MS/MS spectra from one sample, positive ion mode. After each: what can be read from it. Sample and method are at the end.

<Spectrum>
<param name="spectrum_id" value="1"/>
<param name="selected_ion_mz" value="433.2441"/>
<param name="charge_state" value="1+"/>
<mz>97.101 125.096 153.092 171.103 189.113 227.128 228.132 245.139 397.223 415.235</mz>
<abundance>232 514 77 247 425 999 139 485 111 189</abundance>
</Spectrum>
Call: Tentative composition C21H37O9+. It comes off at 4.9 min.
Assigned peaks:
  415.235 = C21H35O8+
  397.223 = C21H33O7+
  245.139 = C12H21O5+
  227.128 = C12H19O4+
  189.113 = C9H17O4+
  171.103 = C9H15O3+
  153.092 = C9H13O2+
  125.096 = C8H13O+
  97.101 = C7H13+

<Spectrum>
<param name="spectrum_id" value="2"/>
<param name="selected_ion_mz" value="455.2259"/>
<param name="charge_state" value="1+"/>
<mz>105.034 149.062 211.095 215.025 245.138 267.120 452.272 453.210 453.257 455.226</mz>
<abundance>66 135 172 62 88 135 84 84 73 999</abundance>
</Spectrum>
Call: Tentative composition C21H36NaO9+. It comes off at 4.8 min.
Assigned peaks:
  455.226 = precursor
  267.120 = C12H20NaO5+
  149.062 = C9H9O2+
  105.034 = C7H5O+

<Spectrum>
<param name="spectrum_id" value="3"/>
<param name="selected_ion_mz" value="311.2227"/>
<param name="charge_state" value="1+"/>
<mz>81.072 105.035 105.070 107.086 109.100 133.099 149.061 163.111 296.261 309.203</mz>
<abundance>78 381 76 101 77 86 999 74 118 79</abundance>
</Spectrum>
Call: Tentative composition C18H31O4+. Confidence 0.52. It comes off at 4.9 min.
Assigned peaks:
  163.111 = C11H15O+
  149.061 = C9H9O2+
  109.100 = C8H13+
  107.086 = C8H11+
  105.070 = C8H9+
  105.035 = C7H5O+
  81.072 = C6H9+

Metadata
Species: Homo sapiens
Instrument: maXis
Preparation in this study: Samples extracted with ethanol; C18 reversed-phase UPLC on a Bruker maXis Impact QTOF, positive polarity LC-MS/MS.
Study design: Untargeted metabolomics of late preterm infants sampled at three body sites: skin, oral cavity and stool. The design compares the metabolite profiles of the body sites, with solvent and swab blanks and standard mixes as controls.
Material: oral cavity swab
Clinical group: healthy late preterm infant
Method: C18 RP-UPLC maXis Impact positive mode
